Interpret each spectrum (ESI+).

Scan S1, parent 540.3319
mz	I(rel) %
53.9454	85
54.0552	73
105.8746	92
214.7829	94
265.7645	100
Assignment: Unassigned. Observed at 768 s.

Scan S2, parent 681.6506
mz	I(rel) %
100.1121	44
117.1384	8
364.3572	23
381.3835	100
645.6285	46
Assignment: Main product ions: 645.6285 C42H81N2O2+, 381.3835 C24H49N2O+. Ion formula C42H85N2O4+; adduct and structure open. Likely class: Fatty Acyls. Observed at 795 s.

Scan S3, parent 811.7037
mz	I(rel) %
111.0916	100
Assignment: No confident match or formula. Observed at 793 s.

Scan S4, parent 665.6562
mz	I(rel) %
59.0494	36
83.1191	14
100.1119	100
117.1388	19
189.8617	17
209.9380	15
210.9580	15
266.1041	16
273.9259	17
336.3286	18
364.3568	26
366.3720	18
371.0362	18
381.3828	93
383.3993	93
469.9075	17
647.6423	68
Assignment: Peaks explained: 383.3993 C24H51N2O+, 381.3828 C24H49N2O+, 100.1119 C6H14N+. C42H85N2O3+; most likely C42H84N2O3 as [M+H]+. No structure assigned. Likely class: Fatty Acyls. Observed at 772 s.
Possible structures for C42H84N2O3 [M+H]+ (probability): CCCCCCCCCCCCCCCCCC(=O)NCCCCCCNC(=O)CCCCCCCCCCC(O)CCCCCC (in silico) (0.18); CCCCCCCCCCCCCCCCCC(=O)NCCCCCCNC(=O)CC(O)CCCCCCCCCCCCCCC (in silico) (0.03); something else (0.79)

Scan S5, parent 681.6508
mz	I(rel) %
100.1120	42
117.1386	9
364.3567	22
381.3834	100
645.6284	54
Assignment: Peaks explained: 645.6284 C42H81N2O2+, 381.3834 C24H49N2O+, 100.1120 C6H14N+. Ion formula C42H85N2O4+; adduct and structure open. Likely class: Fatty Acyls. Observed at 769 s.

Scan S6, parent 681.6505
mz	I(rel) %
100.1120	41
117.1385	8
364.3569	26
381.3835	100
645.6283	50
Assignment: Main product ions: 645.6283 C42H81N2O2+, 381.3835 C24H49N2O+, 100.1120 C6H14N+. Ion formula C42H85N2O4+; adduct and structure open. Observed at 788 s.

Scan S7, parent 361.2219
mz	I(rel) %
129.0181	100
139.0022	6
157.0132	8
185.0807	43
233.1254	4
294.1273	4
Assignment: Fragments: 185.0807 C9H13O4+, 157.0132 C6H5O5+, 129.0181 C5H5O4+. Tributyl citrate, CCCCOC(=O)CC(O)(CC(=O)OCCCC)C(=O)OCCCC or a close isomer (C18H32O7, [M+H]+). Likely class: Carboxylic acids and derivatives. Observed at 765 s.
Possible structures for C18H32O7 [M+H]+ (probability): Tributyl citrate, CCCCOC(=O)CC(O)(CC(=O)OCCCC)C(=O)OCCCC (0.41); tris(2-methylpropyl) 2-hydroxypropane-1,2,3-tricarboxylate, CC(C)COC(=O)CC(O)(CC(=O)OCC(C)C)C(=O)OCC(C)C (0.05); something else (0.54)

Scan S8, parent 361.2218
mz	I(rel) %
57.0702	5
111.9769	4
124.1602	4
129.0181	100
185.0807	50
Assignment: Main product ions: 185.0807 C9H13O4+, 129.0181 C5H5O4+, 57.0702 C4H9+. Tributyl citrate, CCCCOC(=O)CC(O)(CC(=O)OCCCC)C(=O)OCCCC or a close isomer (C18H32O7, [M+H]+). Observed at 794 s.
Possible structures for C18H32O7 [M+H]+ (probability): Tributyl citrate, CCCCOC(=O)CC(O)(CC(=O)OCCCC)C(=O)OCCCC (0.41); tris(2-methylpropyl) 2-hydroxypropane-1,2,3-tricarboxylate, CC(C)COC(=O)CC(O)(CC(=O)OCC(C)C)C(=O)OCC(C)C (0.05); something else (0.54)

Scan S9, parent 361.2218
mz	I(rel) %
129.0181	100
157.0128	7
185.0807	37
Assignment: Main product ions: 185.0807 C9H13O4+, 129.0181 C5H5O4+. Putatively Tributyl citrate (C18H32O7, [M+H]+): CCCCOC(=O)CC(O)(CC(=O)OCCCC)C(=O)OCCCC. Observed at 787 s.

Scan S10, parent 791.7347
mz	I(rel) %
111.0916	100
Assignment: No annotation. Observed at 768 s.

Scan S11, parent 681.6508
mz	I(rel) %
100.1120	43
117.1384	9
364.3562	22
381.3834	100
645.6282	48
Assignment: Ion formula C42H85N2O4+; adduct and structure open. Likely class: Fatty Acyls. Observed at 782 s.

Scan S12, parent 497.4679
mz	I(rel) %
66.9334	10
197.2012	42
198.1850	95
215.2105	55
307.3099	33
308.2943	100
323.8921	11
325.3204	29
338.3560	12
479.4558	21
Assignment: C30H61N2O3+; most likely C30H60N2O3 as [M+H]+. No structure assigned. Observed at 774 s.
Possible structures for C30H60N2O3 [M+H]+ (probability): N-[2-(decanoylamino)ethyl]-12-hydroxyoctadecanamide, CCCCCCCCCC(=O)NCCNC(=O)CCCCCCCCCCC(O)CCCCCC (0.48); something else (0.52)

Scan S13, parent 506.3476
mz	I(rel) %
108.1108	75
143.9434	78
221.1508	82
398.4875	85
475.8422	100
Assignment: Unknown. Observed at 792 s.

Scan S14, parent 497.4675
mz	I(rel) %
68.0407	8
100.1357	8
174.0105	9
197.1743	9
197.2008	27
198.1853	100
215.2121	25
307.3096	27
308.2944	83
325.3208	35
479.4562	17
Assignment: C30H61N2O3+; most likely C30H60N2O3 as [M+H]+. No structure assigned. Likely class: Fatty Acyls. Observed at 787 s.
Possible structures for C30H60N2O3 [M+H]+ (probability): N-[2-(decanoylamino)ethyl]-12-hydroxyoctadecanamide, CCCCCCCCCC(=O)NCCNC(=O)CCCCCCCCCCC(O)CCCCCC (0.48); something else (0.52)

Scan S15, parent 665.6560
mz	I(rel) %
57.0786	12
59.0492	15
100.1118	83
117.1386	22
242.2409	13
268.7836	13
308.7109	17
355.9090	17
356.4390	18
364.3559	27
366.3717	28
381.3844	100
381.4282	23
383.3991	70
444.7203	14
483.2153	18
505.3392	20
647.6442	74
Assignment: Peaks explained: 647.6442 C42H83N2O2+, 383.3991 C24H51N2O+, 381.3844 C24H49N2O+, 100.1118 C6H14N+. C42H85N2O3+; most likely C42H84N2O3 as [M+H]+. No structure assigned. Likely class: Fatty Acyls. Observed at 779 s.
Possible structures for C42H84N2O3 [M+H]+ (probability): CCCCCCCCCCCCCCCCCC(=O)NCCCCCCNC(=O)CCCCCCCCCCC(O)CCCCCC (in silico) (0.18); CCCCCCCCCCCCCCCCCC(=O)NCCCCCCNC(=O)CC(O)CCCCCCCCCCCCCCC (in silico) (0.03); something else (0.79)

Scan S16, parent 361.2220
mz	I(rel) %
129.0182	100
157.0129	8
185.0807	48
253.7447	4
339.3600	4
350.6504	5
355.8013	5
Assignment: Assigned ions: 185.0807 C9H13O4+, 157.0129 C6H5O5+, 129.0182 C5H5O4+. Tributyl citrate, CCCCOC(=O)CC(O)(CC(=O)OCCCC)C(=O)OCCCC or a close isomer (C18H32O7, [M+H]+). Observed at 773 s.
Possible structures for C18H32O7 [M+H]+ (probability): Tributyl citrate, CCCCOC(=O)CC(O)(CC(=O)OCCCC)C(=O)OCCCC (0.41); tris(2-methylpropyl) 2-hydroxypropane-1,2,3-tricarboxylate, CC(C)COC(=O)CC(O)(CC(=O)OCC(C)C)C(=O)OCC(C)C (0.05); something else (0.54)

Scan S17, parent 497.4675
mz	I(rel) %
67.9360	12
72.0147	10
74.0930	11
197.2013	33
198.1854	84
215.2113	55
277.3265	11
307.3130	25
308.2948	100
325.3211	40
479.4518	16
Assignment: C30H61N2O3+; most likely C30H60N2O3 as [M+H]+. No structure assigned. Likely class: Fatty Acyls. Observed at 793 s.
Possible structures for C30H60N2O3 [M+H]+ (probability): N-[2-(decanoylamino)ethyl]-12-hydroxyoctadecanamide, CCCCCCCCCC(=O)NCCNC(=O)CCCCCCCCCCC(O)CCCCCC (0.48); something else (0.52)

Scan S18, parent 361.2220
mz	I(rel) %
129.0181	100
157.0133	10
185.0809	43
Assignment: Fragments: 185.0809 C9H13O4+, 157.0133 C6H5O5+, 129.0181 C5H5O4+. Tributyl citrate, CCCCOC(=O)CC(O)(CC(=O)OCCCC)C(=O)OCCCC or a close isomer (C18H32O7, [M+H]+). Observed at 780 s.
Possible structures for C18H32O7 [M+H]+ (probability): Tributyl citrate, CCCCOC(=O)CC(O)(CC(=O)OCCCC)C(=O)OCCCC (0.41); tris(2-methylpropyl) 2-hydroxypropane-1,2,3-tricarboxylate, CC(C)COC(=O)CC(O)(CC(=O)OCC(C)C)C(=O)OCC(C)C (0.05); something else (0.54)

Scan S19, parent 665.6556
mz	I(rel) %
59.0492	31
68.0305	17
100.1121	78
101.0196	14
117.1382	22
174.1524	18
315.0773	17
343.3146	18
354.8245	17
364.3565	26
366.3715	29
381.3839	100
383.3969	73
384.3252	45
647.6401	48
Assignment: C42H85N2O3+; most likely C42H84N2O3 as [M+H]+. No structure assigned. Likely class: Fatty Acyls. Observed at 765 s.
Possible structures for C42H84N2O3 [M+H]+ (probability): CCCCCCCCCCCCCCCCCC(=O)NCCCCCCNC(=O)CCCCCCCCCCC(O)CCCCCC (in silico) (0.18); CCCCCCCCCCCCCCCCCC(=O)NCCCCCCNC(=O)CC(O)CCCCCCCCCCCCCCC (in silico) (0.03); something else (0.79)

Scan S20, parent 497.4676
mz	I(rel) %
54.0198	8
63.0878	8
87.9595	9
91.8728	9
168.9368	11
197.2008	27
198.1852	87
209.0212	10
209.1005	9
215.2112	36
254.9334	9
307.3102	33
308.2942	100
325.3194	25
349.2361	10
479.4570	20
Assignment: Fragments: 325.3194 C20H41N2O+, 308.2942 C20H38NO+, 307.3102 C20H39N2+, 215.2112 C12H27N2O+, 198.1852 C12H24NO+, 197.2008 C12H25N2+. C30H61N2O3+; most likely C30H60N2O3 as [M+H]+. No structure assigned. Observed at 780 s.
Possible structures for C30H60N2O3 [M+H]+ (probability): N-[2-(decanoylamino)ethyl]-12-hydroxyoctadecanamide, CCCCCCCCCC(=O)NCCNC(=O)CCCCCCCCCCC(O)CCCCCC (0.48); something else (0.52)

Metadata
Organism: Homo sapiens
Acquired on: Thermo Q Exactive Orbitrap
Strain: A549
Time: 24 hours
Material: lung cancer cells
Genotype: wild type
Method: reversed phase C30, positive mode
Run details: chromatography: Reversed phase; Phenomenex Kinetex C18 (150 x 2.1mm,2.6um)
Data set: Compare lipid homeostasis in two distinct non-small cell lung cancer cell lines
